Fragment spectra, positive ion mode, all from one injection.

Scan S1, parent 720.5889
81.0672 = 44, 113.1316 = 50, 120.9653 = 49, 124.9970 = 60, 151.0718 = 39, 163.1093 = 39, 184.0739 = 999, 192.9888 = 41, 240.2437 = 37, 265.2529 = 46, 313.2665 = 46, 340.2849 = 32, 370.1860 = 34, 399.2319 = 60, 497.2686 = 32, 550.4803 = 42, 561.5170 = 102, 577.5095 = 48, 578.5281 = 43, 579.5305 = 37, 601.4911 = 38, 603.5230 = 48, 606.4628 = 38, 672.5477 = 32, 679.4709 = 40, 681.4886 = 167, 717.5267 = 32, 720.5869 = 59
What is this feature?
ether phosphatidylcholine; PC O-32:0; C40H82NO7P; [M+H]+. It comes off at 11.0 min.
Annotated peaks: 113.1316: C8H17+; 192.9888: C5H6O6P+; 265.2529: C18H33O+; 578.5281: C33H73NO4P+ (C7H10O3 lost); 720.5869: precursor

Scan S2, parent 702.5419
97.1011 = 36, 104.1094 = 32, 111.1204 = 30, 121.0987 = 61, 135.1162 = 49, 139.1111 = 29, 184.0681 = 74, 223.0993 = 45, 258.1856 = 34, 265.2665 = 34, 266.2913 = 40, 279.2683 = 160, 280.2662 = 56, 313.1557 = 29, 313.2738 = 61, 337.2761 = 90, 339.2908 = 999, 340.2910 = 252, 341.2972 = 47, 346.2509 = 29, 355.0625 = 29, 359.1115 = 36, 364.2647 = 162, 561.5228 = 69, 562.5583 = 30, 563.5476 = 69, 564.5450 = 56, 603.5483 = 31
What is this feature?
The ion is C39H77NO7P+. It comes off at 11.2 min.
Annotated peaks: 135.1162: C10H15+; 279.2683: C19H35O+; 313.2738: C19H37O3+; 364.2647: C25H34NO+; 561.5228: C37H69O3+ (C2H8NO4P lost)

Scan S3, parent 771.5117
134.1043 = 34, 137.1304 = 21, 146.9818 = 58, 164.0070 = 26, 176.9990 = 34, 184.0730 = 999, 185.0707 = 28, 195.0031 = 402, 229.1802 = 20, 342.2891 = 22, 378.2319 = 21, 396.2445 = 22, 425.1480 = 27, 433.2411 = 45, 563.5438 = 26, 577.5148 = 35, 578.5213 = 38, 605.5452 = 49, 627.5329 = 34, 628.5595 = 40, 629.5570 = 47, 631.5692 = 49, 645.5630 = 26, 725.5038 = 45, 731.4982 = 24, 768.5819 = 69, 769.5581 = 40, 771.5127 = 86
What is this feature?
Unassigned. It comes off at 11.2 min.

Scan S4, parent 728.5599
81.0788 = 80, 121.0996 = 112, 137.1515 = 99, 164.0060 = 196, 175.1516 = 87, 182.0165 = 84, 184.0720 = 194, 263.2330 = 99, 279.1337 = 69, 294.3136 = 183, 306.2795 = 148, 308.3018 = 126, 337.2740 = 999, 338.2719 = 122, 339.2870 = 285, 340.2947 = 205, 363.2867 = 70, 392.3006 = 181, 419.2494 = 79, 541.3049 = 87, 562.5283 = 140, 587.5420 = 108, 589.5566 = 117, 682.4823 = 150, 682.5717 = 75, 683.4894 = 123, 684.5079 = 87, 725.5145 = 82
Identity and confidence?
The ion is C41H79NO7P+. It comes off at 11.8 min.
Annotated peaks: 121.0996: C9H13+; 279.1337: C12H24O5P+; 294.3136: C20H40N+; 306.2795: C20H36NO+; 337.2740: C21H37O3+; 339.2870: C21H39O3+; 363.2867: C23H39O3+; 587.5420: C39H71O3+ (C2H8NO4P lost); 589.5566: C39H73O3+ (C2H6NO4P lost)

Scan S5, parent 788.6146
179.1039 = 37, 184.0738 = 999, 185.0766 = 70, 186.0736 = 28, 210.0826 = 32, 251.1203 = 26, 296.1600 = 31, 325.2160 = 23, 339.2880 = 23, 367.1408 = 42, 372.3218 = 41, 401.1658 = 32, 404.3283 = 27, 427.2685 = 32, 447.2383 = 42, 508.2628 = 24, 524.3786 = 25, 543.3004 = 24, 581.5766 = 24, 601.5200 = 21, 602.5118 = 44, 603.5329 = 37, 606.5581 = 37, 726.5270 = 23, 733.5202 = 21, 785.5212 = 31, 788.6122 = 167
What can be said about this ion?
Level 3: PC 36:1 | C44H86NO8P | [M+H]+. It comes off at 12.8 min.

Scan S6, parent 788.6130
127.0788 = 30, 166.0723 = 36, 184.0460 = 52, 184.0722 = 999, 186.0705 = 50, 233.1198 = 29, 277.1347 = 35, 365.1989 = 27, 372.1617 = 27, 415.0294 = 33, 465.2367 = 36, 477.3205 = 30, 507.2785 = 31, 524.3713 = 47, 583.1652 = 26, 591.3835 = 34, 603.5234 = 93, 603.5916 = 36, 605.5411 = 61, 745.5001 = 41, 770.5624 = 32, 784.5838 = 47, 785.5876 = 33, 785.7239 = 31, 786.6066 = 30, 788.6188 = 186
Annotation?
Lipid: PC 36:1 (C44H86NO8P, [M+H]+). It comes off at 12.9 min.
Annotated peaks: 524.3713: C26H55NO7P+; 788.6188: precursor

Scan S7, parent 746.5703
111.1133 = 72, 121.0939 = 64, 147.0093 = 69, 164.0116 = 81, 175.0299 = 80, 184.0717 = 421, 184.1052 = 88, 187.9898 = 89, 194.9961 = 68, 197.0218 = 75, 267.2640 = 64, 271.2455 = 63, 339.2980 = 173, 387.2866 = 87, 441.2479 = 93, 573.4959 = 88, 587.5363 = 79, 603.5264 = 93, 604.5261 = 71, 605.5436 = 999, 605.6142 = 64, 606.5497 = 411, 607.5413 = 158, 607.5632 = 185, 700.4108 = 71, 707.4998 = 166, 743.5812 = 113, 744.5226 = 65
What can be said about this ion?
The ion is C41H81NO8P+. It comes off at 12.9 min.
Annotated peaks: 387.2866: C25H39O3+; 573.4959: C34H70O4P+ (C7H11NO4 lost); 587.5363: C39H71O3+ (C2H10NO5P lost); 604.5261: C38H70NO4+ (C3H11O4P lost); 607.5413: C35H76O5P+ (C6H5NO3 lost); 607.5632: C39H75O4+ (C2H6NO4P lost)

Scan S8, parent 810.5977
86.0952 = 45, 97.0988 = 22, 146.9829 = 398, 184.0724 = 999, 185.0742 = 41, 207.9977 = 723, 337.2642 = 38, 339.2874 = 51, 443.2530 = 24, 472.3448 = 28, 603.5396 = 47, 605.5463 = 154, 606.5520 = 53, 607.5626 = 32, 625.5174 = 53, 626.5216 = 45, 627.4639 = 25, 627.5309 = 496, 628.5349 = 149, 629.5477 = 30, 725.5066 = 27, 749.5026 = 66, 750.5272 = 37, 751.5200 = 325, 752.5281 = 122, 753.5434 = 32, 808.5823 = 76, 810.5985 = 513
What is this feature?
The ion is C44H86NNaO8P+. Class: Glycerophospholipids. It comes off at 13.1 min.
Annotated peaks: 86.0952: C5H12N+; 146.9829: C4H4O4P+; 207.9977: C3H8NNaO6P+; 751.5200: C41H77NaO8P+ (C3H9N lost); 810.5985: precursor

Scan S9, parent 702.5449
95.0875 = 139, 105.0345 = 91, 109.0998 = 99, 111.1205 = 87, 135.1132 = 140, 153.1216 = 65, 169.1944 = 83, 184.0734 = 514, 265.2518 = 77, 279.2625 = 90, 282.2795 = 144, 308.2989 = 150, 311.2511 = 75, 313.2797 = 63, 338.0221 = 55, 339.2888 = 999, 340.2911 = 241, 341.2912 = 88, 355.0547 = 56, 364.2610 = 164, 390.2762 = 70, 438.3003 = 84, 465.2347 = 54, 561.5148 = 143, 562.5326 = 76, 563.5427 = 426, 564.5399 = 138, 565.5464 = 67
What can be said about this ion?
The ion is C39H77NO7P+. Class: Glycerophospholipids. It comes off at 13.1 min.
Annotated peaks: 105.0345: C7H5O+; 109.0998: C8H13+; 169.1944: C12H25+; 265.2518: C18H33O+; 282.2795: C18H36NO+; 339.2888: C21H39O3+; 390.2762: C20H41NO4P+; 438.3003: C21H45NO6P+; 562.5326: C33H73NO3P+ (C6H4O4 lost); 563.5427: C37H71O3+ (C2H6NO4P lost)

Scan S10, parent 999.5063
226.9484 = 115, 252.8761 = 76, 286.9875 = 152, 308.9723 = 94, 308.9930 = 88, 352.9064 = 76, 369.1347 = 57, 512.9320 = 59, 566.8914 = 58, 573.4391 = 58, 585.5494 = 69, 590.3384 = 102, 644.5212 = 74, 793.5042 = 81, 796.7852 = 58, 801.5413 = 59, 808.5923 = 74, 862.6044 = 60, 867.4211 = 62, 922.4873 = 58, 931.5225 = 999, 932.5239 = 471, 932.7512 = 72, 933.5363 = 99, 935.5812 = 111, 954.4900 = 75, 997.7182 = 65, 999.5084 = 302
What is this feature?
Not annotated. It comes off at 13.1 min.

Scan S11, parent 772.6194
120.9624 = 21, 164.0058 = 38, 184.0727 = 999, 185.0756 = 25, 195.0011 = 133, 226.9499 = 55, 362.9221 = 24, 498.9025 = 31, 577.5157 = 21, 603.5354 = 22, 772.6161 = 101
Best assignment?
[M+H]+ of PC O-36:2, C44H86NO7P (rule-based lipid annotation). Sum composition; the individual chains are not resolved. It comes off at 13.1 min.

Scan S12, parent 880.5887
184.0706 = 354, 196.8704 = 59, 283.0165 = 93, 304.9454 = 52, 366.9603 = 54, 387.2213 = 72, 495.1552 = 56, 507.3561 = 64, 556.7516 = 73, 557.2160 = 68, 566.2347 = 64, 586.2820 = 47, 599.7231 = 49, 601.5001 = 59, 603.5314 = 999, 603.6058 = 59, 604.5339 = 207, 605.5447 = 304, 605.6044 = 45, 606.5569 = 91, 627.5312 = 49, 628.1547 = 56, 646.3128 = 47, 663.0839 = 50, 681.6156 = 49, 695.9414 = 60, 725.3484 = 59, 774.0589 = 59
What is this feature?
phosphatidylinositol; PI 36:2; C45H83O13P; [M+NH4]+. It comes off at 13.2 min.
Annotated peaks: 601.5001: C35H69O7+; 603.5314: C39H71O4+; 603.6058: C41H79O2+; 605.6044: C44H77+

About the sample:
Organism or sample type: Homo sapiens
Acquired on: maXis
Sample: blank or medium control
Sample: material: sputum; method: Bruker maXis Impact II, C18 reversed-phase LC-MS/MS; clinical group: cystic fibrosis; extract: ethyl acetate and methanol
Dataset: Longitudinal CF Sputum Samples
